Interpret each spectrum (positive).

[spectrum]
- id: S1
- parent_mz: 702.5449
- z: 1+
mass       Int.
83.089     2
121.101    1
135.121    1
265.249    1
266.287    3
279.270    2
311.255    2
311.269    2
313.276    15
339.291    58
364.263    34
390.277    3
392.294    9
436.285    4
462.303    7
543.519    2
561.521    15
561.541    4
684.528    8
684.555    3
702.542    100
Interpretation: C39H77NO7P+; most likely C39H76NO7P as [M+H]+. No structure assigned. RT = 7.2 min.
Peak assignments: m/z 702.542 C39H77NO7P+ precursor | m/z 436.285 C21H43NO6P+ | m/z 392.294 C20H43NO4P+ | m/z 390.277 C20H41NO4P+ | m/z 339.291 C21H39O3+ | m/z 313.276 C22H35N+•

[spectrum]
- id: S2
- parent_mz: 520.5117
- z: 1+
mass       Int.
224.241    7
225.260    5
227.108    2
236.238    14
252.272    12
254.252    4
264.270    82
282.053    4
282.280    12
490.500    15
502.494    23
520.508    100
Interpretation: The ion is C34H66NO2+. Class: Sphingolipids. RT = 6.9 min.
Peak assignments: m/z 520.508 C34H66NO2+ precursor | m/z 490.500 C33H64NO+ loss of CH2O | m/z 282.280 C18H36NO+ | m/z 264.270 C18H34N+ | m/z 236.238 C16H30N+

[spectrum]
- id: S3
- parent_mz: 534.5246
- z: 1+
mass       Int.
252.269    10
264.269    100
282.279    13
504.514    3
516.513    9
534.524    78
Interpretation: The ion is C35H68NO2+. RT = 7.1 min.
Peak assignments: m/z 534.524 C35H68NO2+ precursor | m/z 516.513 C35H66NO+ loss of H2O | m/z 282.279 C18H36NO+ | m/z 264.269 C18H34N+ | m/z 252.269 C17H34N+

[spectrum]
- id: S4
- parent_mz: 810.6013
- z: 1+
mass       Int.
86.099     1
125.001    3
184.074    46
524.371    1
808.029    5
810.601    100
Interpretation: PC 38:4, C46H84NO8P, [M+H]+; phosphatidylcholine by its class-specific fragments. RT = 6.8 min.
Peak assignments: m/z 810.601 C46H85NO8P+ precursor | m/z 184.074 C5H15NO4P+ | m/z 125.001 C2H6O4P+

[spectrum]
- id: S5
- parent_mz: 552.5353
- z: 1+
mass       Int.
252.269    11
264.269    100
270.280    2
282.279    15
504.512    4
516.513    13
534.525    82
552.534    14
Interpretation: Head-group and chain ions give ceramide: Cer 18:1;O2/17:0, C35H69NO3, [M+H]+. Double-bond positions are not determined. RT = 7.1 min.
Peak assignments: m/z 552.534 C35H70NO3+ precursor | m/z 534.525 C35H68NO2+ loss of H2O | m/z 516.513 C35H66NO+ loss of 2 H2O | m/z 282.279 C18H36NO+ | m/z 264.269 C18H34N+ | m/z 252.269 C17H34N+

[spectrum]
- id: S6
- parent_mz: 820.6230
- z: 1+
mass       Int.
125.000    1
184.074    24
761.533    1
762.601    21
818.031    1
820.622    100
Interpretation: Lipid: PC O-40:6 (C48H86NO7P, [M+H]+). RT = 7.1 min.
Peak assignments: m/z 820.622 C48H87NO7P+ precursor | m/z 184.074 C5H15NO4P+

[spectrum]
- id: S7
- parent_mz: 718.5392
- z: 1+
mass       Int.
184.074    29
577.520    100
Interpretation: The ion is C39H77NO8P+. RT = 6.8 min.
Peak assignments: m/z 577.520 C37H69O4+ | m/z 184.074 C5H15NO4P+

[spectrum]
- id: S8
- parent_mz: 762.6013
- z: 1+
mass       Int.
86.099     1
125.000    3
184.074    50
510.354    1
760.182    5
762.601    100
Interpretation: Lipid: PC 34:0 (C42H84NO8P, [M+H]+). RT = 7.1 min.
Peak assignments: m/z 762.601 C42H85NO8P+ precursor | m/z 184.074 C5H15NO4P+ | m/z 125.000 C2H6O4P+

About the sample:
Study organism: Homo sapiens/Rattus norvegicus
Sample metadata: method: QTOF positive mode
Dataset: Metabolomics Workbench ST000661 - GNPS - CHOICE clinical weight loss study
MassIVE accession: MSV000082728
